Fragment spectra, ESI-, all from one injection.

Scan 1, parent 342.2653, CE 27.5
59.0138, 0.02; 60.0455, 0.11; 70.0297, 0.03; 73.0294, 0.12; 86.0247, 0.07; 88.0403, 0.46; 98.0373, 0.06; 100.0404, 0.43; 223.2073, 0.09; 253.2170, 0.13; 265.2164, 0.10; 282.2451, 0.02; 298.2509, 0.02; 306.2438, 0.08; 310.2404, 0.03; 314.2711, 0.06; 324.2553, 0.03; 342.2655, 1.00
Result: Ion C19H36NO4-, likely [M-H]- of C19H37NO4; structure open.
Peak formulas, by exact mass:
- 60.0455 = C2H6NO-
- 70.0297 = C3H4NO-
- 73.0294 = C3H5O2-
- 86.0247 = C3H4NO2-
- 88.0403 = C3H6NO2-
- 100.0404 = C4H6NO2-
- 223.2073 = C15H27O-
- 253.2170 = C16H29O2- loss of C3H7NO2
- 265.2164 = C17H29O2- loss of C2H7NO2
- 282.2451 = C17H32NO2- loss of C2H4O2
- 306.2438 = C19H32NO2- loss of 2 H2O
- 314.2711 = C18H36NO3- loss of CO
- 324.2553 = C19H34NO3- loss of H2O
- 342.2655 = C19H36NO4- precursor

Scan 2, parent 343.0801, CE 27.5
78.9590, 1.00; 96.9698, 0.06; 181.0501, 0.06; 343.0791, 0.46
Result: The ion is best explained as C11H20O10P-.
Peak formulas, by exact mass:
- 78.9590 = O3P-
- 96.9698 = H2O4P-
- 181.0501 = C9H9O4-
- 343.0791 = C11H20O10P- precursor

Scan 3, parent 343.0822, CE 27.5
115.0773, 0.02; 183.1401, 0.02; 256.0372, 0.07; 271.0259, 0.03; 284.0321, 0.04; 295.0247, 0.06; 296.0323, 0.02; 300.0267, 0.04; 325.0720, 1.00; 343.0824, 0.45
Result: Ion C18H15O7-, likely [M-H]- of C18H16O7; structure open. Class: Anthracenes.
Ranked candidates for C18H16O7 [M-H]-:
- CCCC(O)c1c(O)cc2c(c1O)C(=O)c1c(O)cc(O)cc1C2=O (in silico): 21%
- CCCC(O)c1c(O)cc(O)c2c1C(=O)c1cc(O)cc(O)c1C2=O (in silico): 4%
- none of these: 75%
Peak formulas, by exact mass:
- 325.0720 = C18H13O6- loss of H2O
- 343.0824 = C18H15O7- precursor

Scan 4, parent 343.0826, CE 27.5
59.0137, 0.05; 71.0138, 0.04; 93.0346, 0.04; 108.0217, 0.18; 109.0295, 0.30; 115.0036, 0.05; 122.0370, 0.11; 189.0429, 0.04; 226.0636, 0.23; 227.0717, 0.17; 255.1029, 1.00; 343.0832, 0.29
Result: Ion C18H15O7-, likely [M-H]- of C18H16O7; structure open.
Peak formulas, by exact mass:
- 59.0137 = C2H3O2-
- 108.0217 = C6H4O2-•
- 109.0295 = C6H5O2-
- 115.0036 = C4H3O4-
- 122.0370 = C7H6O2-•
- 226.0636 = C14H10O3-•
- 227.0717 = C14H11O3-
- 255.1029 = C16H15O3- loss of C2O4
- 343.0832 = C18H15O7- precursor

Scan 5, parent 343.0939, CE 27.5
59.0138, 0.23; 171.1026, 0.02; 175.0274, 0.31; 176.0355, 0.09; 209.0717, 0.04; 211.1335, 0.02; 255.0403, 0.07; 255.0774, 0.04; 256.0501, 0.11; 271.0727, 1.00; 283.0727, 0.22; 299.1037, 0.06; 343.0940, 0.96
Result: Composition C17H15N2O6-; not identified further.
Peak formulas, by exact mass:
- 59.0138 = C2H3O2-
- 175.0274 = C9H5NO3-•
- 176.0355 = C9H6NO3-
- 209.0717 = C13H9N2O-
- 255.0403 = C13H7N2O4- loss of C4H8O2
- 256.0501 = C13H8N2O4-•
- 271.0727 = C14H11N2O4- loss of C3H4O2
- 283.0727 = C15H11N2O4- loss of C2H4O2
- 299.1037 = C16H15N2O4- loss of CO2
- 343.0940 = C17H15N2O6- precursor

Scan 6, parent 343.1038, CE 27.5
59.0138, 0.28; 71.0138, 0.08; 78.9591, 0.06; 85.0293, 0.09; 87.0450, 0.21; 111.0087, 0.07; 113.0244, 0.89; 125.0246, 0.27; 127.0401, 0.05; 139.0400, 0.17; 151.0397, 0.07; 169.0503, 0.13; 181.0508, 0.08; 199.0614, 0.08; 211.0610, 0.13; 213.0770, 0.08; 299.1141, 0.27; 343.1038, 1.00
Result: Ion C15H19O9-, likely [M-H]- of C15H20O9; structure open.
Peak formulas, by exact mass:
- 59.0138 = C2H3O2-
- 71.0138 = C3H3O2-
- 85.0293 = C4H5O2-
- 87.0450 = C4H7O2-
- 111.0087 = C5H3O3-
- 113.0244 = C5H5O3-
- 125.0246 = C6H5O3-
- 127.0401 = C6H7O3-
- 139.0400 = C7H7O3-
- 151.0397 = C8H7O3-
- 169.0503 = C8H9O4-
- 181.0508 = C9H9O4-
- 199.0614 = C9H11O5-
- 211.0610 = C10H11O5-
- 213.0770 = C10H13O5-
- 299.1141 = C14H19O7- loss of CO2
- 343.1038 = C15H19O9- precursor

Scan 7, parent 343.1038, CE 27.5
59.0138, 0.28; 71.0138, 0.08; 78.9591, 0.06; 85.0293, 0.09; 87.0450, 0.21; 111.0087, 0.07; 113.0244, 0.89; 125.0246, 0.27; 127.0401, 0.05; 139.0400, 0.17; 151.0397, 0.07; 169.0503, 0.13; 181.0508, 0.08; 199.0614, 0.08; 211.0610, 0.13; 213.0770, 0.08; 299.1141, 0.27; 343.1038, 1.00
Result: Ion C15H19O9-, likely [M-H]- of C15H20O9; structure open.
Peak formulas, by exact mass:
- 59.0138 = C2H3O2-
- 71.0138 = C3H3O2-
- 85.0293 = C4H5O2-
- 87.0450 = C4H7O2-
- 111.0087 = C5H3O3-
- 113.0244 = C5H5O3-
- 125.0246 = C6H5O3-
- 127.0401 = C6H7O3-
- 139.0400 = C7H7O3-
- 151.0397 = C8H7O3-
- 169.0503 = C8H9O4-
- 181.0508 = C9H9O4-
- 199.0614 = C9H11O5-
- 211.0610 = C10H11O5-
- 213.0770 = C10H13O5-
- 299.1141 = C14H19O7- loss of CO2
- 343.1038 = C15H19O9- precursor

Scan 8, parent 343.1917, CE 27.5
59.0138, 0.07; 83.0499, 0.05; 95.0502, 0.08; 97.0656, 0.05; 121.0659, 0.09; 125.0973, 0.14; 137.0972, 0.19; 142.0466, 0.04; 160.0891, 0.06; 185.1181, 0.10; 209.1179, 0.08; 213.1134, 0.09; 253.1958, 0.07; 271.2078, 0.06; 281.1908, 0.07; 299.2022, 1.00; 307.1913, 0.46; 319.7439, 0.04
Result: Composition C21H27O4-; not identified further.
Peak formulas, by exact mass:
- 59.0138 = C2H3O2-
- 83.0499 = C5H7O-
- 95.0502 = C6H7O-
- 97.0656 = C6H9O-
- 121.0659 = C8H9O-
- 125.0973 = C8H13O-
- 137.0972 = C9H13O-
- 185.1181 = C10H17O3-
- 209.1179 = C12H17O3-
- 213.1134 = C11H17O4-
- 253.1958 = C19H25- loss of C2H2O4
- 271.2078 = C19H27O- loss of C2O3
- 281.1908 = C20H25O- loss of CH2O3
- 299.2022 = C20H27O2- loss of CO2

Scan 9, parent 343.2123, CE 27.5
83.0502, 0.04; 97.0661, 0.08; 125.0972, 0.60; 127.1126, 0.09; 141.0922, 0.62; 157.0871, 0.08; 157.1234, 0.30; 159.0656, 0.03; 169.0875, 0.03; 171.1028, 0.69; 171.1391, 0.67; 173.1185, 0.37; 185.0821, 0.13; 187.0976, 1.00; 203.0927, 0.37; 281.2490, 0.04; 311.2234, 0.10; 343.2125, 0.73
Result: Composition C18H31O6-; not identified further.
Peak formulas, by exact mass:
- 97.0661 = C6H9O-
- 125.0972 = C8H13O-
- 127.1126 = C8H15O-
- 141.0922 = C8H13O2-
- 157.0871 = C8H13O3-
- 157.1234 = C9H17O2-
- 171.1028 = C9H15O3-
- 171.1391 = C10H19O2-
- 173.1185 = C9H17O3-
- 185.0821 = C9H13O4-
- 187.0976 = C9H15O4-
- 203.0927 = C9H15O5-
- 343.2125 = C18H31O6- precursor

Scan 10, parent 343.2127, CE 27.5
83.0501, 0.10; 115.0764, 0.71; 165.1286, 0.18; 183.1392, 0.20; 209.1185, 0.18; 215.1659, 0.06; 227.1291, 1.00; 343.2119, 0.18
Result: Composition C18H31O6-; not identified further. Class: Fatty Acyls.
Peak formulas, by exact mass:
- 83.0501 = C5H7O-
- 115.0764 = C6H11O2-
- 165.1286 = C11H17O-
- 183.1392 = C11H19O2-
- 209.1185 = C12H17O3-
- 215.1659 = C12H23O3-
- 227.1291 = C12H19O4-
- 343.2119 = C18H31O6- precursor

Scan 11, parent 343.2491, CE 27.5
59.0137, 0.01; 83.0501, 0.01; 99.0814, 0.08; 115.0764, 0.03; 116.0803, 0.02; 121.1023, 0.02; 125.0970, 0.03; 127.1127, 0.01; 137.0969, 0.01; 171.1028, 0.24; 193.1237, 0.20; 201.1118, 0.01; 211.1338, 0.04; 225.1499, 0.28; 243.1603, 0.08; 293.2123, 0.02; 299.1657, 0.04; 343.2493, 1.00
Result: Ion C19H35O5-, likely [M-H]- of C19H36O5; structure open. Class: Fatty Acyls.
Ranked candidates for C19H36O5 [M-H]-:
- 9,13-dihydroxy-12-methoxyoctadec-10-enoic acid, CCCCCC(O)C(C=CC(O)CCCCCCCC(=O)O)OC: 30%
- 9,13-dihydroxy-10-methoxyoctadec-11-enoic acid, CCCCCC(O)C=CC(OC)C(O)CCCCCCCC(=O)O: 5%
- 12,13-dihydroxy-11-methoxy-9-octadecenoic acid, CCCCCC(O)C(O)C(C=CCCCCCCCC(=O)O)OC: 4%
- none of these: 61%
Peak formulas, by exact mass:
- 99.0814 = C6H11O-
- 115.0764 = C6H11O2-
- 121.1023 = C9H13-
- 125.0970 = C8H13O-
- 171.1028 = C9H15O3-
- 211.1338 = C12H19O3-
- 225.1499 = C13H21O3-
- 243.1603 = C13H23O4-
- 293.2123 = C18H29O3- loss of CH6O2
- 343.2493 = C19H35O5- precursor

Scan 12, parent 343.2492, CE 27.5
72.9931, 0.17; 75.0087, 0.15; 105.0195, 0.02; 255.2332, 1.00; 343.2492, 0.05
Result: Ion C19H35O5-, likely [M-H]- of C19H36O5; structure open.
Ranked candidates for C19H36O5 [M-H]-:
- 2-hexadecanoyloxy-3-hydroxypropanoic acid, CCCCCCCCCCCCCCCC(=O)OC(CO)C(=O)O: 5%
- 2,3-dihydroxypropanoyl hexadecanoate, CCCCCCCCCCCCCCCC(=O)OC(=O)C(O)CO: 3%
- 3-hexadecanoyloxy-2-hydroxypropanoic acid, CCCCCCCCCCCCCCCC(=O)OCC(O)C(=O)O (in silico): 3%
- none of these: 89%
Peak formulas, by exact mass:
- 72.9931 = C2HO3-
- 75.0087 = C2H3O3-
- 255.2332 = C16H31O2- loss of C3H4O3
- 343.2492 = C19H35O5- precursor

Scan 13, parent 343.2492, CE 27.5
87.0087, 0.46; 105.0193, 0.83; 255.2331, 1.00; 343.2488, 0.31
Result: Composition C19H35O5-; not identified further. Class: Fatty Acyls.
Peak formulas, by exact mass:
- 87.0087 = C3H3O3-
- 105.0193 = C3H5O4-
- 255.2331 = C16H31O2- loss of C3H4O3
- 343.2488 = C19H35O5- precursor

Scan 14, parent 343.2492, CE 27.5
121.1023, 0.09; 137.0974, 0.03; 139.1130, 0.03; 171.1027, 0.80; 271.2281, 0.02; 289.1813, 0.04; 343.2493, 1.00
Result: Ion C19H35O5-, likely [M-H]- of C19H36O5; structure open. Class: Fatty Acyls.
Ranked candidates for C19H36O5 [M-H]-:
- 9,13-dihydroxy-10-methoxyoctadec-11-enoic acid, CCCCCC(O)C=CC(OC)C(O)CCCCCCCC(=O)O: 30%
- 9,12-dihydroxy-13-methoxyoctadec-10-enoic acid, CCCCCC(OC)C(O)C=CC(O)CCCCCCCC(=O)O: 6%
- 9,13-dihydroxy-12-methoxyoctadec-10-enoic acid, CCCCCC(O)C(C=CC(O)CCCCCCCC(=O)O)OC: 5%
- none of these: 59%
Peak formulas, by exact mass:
- 121.1023 = C9H13-
- 137.0974 = C9H13O-
- 139.1130 = C9H15O-
- 171.1027 = C9H15O3-
- 343.2493 = C19H35O5- precursor

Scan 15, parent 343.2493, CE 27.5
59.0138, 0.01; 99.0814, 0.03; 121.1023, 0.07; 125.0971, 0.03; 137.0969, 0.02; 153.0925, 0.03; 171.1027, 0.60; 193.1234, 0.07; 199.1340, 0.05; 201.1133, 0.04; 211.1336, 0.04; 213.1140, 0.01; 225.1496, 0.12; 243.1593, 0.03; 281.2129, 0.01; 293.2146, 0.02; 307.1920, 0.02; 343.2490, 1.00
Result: Ion C19H35O5-, likely [M-H]- of C19H36O5; structure open. Class: Fatty Acyls.
Ranked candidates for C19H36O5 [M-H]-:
- 9,13-dihydroxy-10-methoxyoctadec-11-enoic acid, CCCCCC(O)C=CC(OC)C(O)CCCCCCCC(=O)O: 30%
- 9,12-dihydroxy-13-methoxyoctadec-10-enoic acid, CCCCCC(OC)C(O)C=CC(O)CCCCCCCC(=O)O: 6%
- 9,13-dihydroxy-12-methoxyoctadec-10-enoic acid, CCCCCC(O)C(C=CC(O)CCCCCCCC(=O)O)OC: 5%
- none of these: 59%
Peak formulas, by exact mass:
- 99.0814 = C6H11O-
- 121.1023 = C9H13-
- 125.0971 = C8H13O-
- 153.0925 = C9H13O2-
- 171.1027 = C9H15O3-
- 199.1340 = C11H19O3-
- 201.1133 = C10H17O4-
- 211.1336 = C12H19O3-
- 225.1496 = C13H21O3-
- 343.2490 = C19H35O5- precursor

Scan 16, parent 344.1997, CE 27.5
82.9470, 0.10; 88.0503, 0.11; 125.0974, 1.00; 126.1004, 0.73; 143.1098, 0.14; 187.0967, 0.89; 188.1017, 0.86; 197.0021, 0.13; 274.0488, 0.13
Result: No annotation.

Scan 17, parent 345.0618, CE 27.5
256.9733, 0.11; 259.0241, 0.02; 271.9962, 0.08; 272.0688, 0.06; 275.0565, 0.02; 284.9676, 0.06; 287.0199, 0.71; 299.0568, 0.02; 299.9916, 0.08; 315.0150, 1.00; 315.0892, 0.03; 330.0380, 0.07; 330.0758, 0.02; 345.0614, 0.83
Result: Ion C17H13O8-, likely [M-H]- of C17H14O8; structure open.
Ranked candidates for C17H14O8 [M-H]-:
- COc1cc2c(=O)oc3c4c(c(=O)oc(c1OC)c24)=CC(O)C3OC: 10%
- none of these: 90%

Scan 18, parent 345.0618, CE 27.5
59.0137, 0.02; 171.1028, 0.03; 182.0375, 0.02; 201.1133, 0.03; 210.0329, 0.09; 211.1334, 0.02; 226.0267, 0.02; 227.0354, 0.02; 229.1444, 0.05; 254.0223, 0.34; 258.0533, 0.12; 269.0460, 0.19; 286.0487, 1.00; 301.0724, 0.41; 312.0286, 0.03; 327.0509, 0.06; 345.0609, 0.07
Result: Ion C17H13O8-, likely [M-H]- of C17H14O8; structure open.
Peak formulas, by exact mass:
- 258.0533 = C14H10O5-•
- 269.0460 = C15H9O5- loss of C2H4O3
- 286.0487 = C15H10O6-•
- 301.0724 = C16H13O6- loss of CO2
- 327.0509 = C17H11O7- loss of H2O
- 345.0609 = C17H13O8- precursor

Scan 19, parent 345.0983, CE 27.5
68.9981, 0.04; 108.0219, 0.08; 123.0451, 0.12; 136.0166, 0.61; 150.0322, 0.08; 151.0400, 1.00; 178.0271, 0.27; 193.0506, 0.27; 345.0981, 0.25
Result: Composition C18H17O7-; not identified further.
Peak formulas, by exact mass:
- 68.9981 = C3HO2-
- 123.0451 = C7H7O2-
- 136.0166 = C7H4O3-•
- 151.0400 = C8H7O3-
- 178.0271 = C9H6O4-•
- 193.0506 = C10H9O4-
- 345.0981 = C18H17O7- precursor

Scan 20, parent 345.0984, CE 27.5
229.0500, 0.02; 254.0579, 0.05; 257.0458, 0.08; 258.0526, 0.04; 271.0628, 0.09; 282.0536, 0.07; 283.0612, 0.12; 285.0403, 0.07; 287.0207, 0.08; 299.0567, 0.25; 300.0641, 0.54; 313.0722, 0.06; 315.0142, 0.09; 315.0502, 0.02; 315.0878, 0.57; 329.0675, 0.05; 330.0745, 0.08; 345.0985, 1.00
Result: Composition C18H17O7-; not identified further.
Peak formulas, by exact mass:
- 257.0458 = C14H9O5- loss of C4H8O2
- 282.0536 = C16H10O5-•
- 283.0612 = C16H11O5- loss of C2H6O2
- 285.0403 = C15H9O6- loss of C3H8O
- 299.0567 = C16H11O6- loss of C2H6O
- 300.0641 = C16H12O6-•
- 313.0722 = C17H13O6- loss of CH4O
- 315.0878 = C17H15O6- loss of CH2O
- 329.0675 = C17H13O7- loss of CH4
- 330.0745 = C17H14O7-•
- 345.0985 = C18H17O7- precursor

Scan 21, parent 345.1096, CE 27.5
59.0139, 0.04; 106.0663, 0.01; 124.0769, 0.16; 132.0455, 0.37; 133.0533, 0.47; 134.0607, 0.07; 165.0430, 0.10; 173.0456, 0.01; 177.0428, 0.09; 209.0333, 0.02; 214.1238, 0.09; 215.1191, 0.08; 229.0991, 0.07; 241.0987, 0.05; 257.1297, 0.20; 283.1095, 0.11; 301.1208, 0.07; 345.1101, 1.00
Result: Ion C17H17N2O6-, likely [M-H]- of C17H18N2O6; structure open.
Peak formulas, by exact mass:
- 59.0139 = C2H3O2-
- 124.0769 = C7H10NO-
- 132.0455 = C8H6NO-
- 133.0533 = C8H7NO-•
- 134.0607 = C8H8NO-
- 165.0430 = C8H7NO3-•
- 177.0428 = C9H7NO3-•
- 214.1238 = C14H16NO-
- 215.1191 = C13H15N2O-
- 229.0991 = C13H13N2O2-
- 241.0987 = C14H13N2O2-
- 257.1297 = C15H17N2O2- loss of C2O4
- 283.1095 = C16H15N2O3- loss of CH2O3
- 301.1208 = C16H17N2O4- loss of CO2
- 345.1101 = C17H17N2O6- precursor

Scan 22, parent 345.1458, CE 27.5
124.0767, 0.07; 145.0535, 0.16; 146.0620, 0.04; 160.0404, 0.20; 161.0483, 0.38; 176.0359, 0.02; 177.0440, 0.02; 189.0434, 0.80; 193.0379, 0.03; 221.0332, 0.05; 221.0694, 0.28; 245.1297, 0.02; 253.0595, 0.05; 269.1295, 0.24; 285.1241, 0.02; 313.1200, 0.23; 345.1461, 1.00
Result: Formula C18H22N2O5 ([M-H]-), rings plus double bonds: 9. No structure assigned.
Peak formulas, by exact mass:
- 124.0767 = C7H10NO-
- 145.0535 = C9H7NO-•
- 146.0620 = C9H8NO-
- 160.0404 = C9H6NO2-
- 161.0483 = C9H7NO2-•
- 189.0434 = C10H7NO3-•
- 221.0694 = C11H11NO4-•
- 269.1295 = C16H17N2O2- loss of C2H4O3
- 313.1200 = C17H17N2O4- loss of CH4O
- 345.1461 = C18H21N2O5- precursor

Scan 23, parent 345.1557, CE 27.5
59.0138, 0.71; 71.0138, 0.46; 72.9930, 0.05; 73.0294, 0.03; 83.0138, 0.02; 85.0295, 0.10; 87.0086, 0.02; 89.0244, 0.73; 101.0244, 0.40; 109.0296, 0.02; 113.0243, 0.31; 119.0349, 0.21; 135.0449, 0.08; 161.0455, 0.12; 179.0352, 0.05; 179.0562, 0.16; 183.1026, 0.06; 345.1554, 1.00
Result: Ion C16H25O8-, likely [M-H]- of C16H26O8; structure open.
Peak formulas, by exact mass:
- 59.0138 = C2H3O2-
- 71.0138 = C3H3O2-
- 72.9930 = C2HO3-
- 73.0294 = C3H5O2-
- 85.0295 = C4H5O2-
- 89.0244 = C3H5O3-
- 101.0244 = C4H5O3-
- 113.0243 = C5H5O3-
- 119.0349 = C4H7O4-
- 135.0449 = C8H7O2-
- 161.0455 = C6H9O5-
- 179.0352 = C9H7O4-
- 179.0562 = C6H11O6-
- 183.1026 = C10H15O3-
- 345.1554 = C16H25O8- precursor

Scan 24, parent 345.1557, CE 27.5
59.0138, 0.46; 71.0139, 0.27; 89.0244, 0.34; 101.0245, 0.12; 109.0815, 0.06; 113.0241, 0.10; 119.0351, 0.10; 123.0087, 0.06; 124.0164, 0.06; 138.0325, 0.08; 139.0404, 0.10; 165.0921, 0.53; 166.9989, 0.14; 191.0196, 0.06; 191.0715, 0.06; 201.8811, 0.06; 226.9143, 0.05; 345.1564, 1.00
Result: Ion C16H25O8-, likely [M-H]- of C16H26O8; structure open.
Ranked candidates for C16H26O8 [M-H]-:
- Oleuropeic acid 8-O-glucoside, CC(C)(OC1OC(CO)C(O)C(O)C1O)C1CC=C(C(=O)O)CC1: 26%
- CC(=CCOC1OC(CO)C(O)C(O)C1O)CCC=C(C)C(=O)O: 11%
- none of these: 63%
Peak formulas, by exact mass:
- 59.0138 = C2H3O2-
- 71.0139 = C3H3O2-
- 89.0244 = C3H5O3-
- 101.0245 = C4H5O3-
- 113.0241 = C5H5O3-
- 119.0351 = C4H7O4-
- 124.0164 = C6H4O3-•
- 138.0325 = C7H6O3-•
- 139.0404 = C7H7O3-
- 165.0921 = C10H13O2-
- 191.0196 = C6H7O7-
- 345.1564 = C16H25O8- precursor

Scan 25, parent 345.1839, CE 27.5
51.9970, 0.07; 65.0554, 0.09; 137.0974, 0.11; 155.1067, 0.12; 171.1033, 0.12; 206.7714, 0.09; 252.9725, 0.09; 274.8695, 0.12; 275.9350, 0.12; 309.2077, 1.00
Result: Composition C18H30ClO4-; not identified further.
Peak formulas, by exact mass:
- 137.0974 = C9H13O-
- 171.1033 = C9H15O3-
- 309.2077 = C18H29O4- loss of HCl

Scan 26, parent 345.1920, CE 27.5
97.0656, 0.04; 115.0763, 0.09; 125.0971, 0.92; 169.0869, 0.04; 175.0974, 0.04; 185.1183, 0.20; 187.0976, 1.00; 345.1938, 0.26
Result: Tentative composition C17H29O7-.
Ranked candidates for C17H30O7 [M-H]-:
- (3-hexanoyloxy-2,5-dihydroxy-4-oxopentyl) hexanoate, CCCCCC(=O)OCC(O)C(OC(=O)CCCCC)C(=O)CO: 14%
- none of these: 86%
Peak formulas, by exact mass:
- 97.0656 = C6H9O-
- 115.0763 = C6H11O2-
- 125.0971 = C8H13O-
- 169.0869 = C9H13O3-
- 185.1183 = C10H17O3-
- 187.0976 = C9H15O4-
- 345.1938 = C17H29O7- precursor

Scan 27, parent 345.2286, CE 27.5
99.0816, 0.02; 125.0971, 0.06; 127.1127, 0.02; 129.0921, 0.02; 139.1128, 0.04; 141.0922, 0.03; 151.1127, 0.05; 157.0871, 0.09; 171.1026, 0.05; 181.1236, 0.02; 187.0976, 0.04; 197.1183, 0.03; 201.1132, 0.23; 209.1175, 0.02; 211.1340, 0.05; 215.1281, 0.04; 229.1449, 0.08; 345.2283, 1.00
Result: Tentative composition C18H33O6-.
Peak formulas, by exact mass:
- 99.0816 = C6H11O-
- 125.0971 = C8H13O-
- 127.1127 = C8H15O-
- 129.0921 = C7H13O2-
- 139.1128 = C9H15O-
- 141.0922 = C8H13O2-
- 151.1127 = C10H15O-
- 157.0871 = C8H13O3-
- 171.1026 = C9H15O3-
- 181.1236 = C11H17O2-
- 187.0976 = C9H15O4-
- 197.1183 = C11H17O3-
- 201.1132 = C10H17O4-
- 211.1340 = C12H19O3-
- 215.1281 = C11H19O4-
- 229.1449 = C12H21O4-
- 345.2283 = C18H33O6- precursor

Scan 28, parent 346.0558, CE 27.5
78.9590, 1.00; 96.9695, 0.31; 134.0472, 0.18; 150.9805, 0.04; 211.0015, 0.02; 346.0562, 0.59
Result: [M-H]-, C10H14N5O7P, Nc1ncnc2c1ncn2C1OC(COP(=O)(O)O)C(O)C1O, adenosine 5'-monophosphate [level 2] Alternative with the same formula: 2'-Deoxyguanosine 5'-monophosphate (N=c1nc(O)c2ncn(C3CC(O)C(COP(=O)(O)O)O3)c2[nH]1). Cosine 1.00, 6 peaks.
Peak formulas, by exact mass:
- 78.9590 = O3P-
- 96.9695 = H2O4P-
- 134.0472 = C5H4N5-
- 150.9805 = C3H4O5P-
- 211.0015 = C5H8O7P-
- 346.0562 = C10H13N5O7P- precursor

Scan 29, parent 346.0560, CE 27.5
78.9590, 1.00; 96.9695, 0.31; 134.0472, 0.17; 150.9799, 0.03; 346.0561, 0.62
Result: [M-H]-, C10H14N5O7P, n1cn(C2OC(COP(=O)(O)O)C(O)C2O)c2ncnc(N)c12, adenosine 5'-monophosphate [level 2] The isomer 2'-Deoxyguanosine 5'-monophosphate (N=c1nc(O)c2ncn(C3CC(O)C(COP(=O)(O)O)O3)c2[nH]1) fits about as well.
Peak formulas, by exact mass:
- 78.9590 = O3P-
- 96.9695 = H2O4P-
- 134.0472 = C5H4N5-
- 150.9799 = C3H4O5P-
- 346.0561 = C10H13N5O7P- precursor

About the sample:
Species named by the depositors: Coptis chinensis
Acquired on: Q Exactive
Dataset: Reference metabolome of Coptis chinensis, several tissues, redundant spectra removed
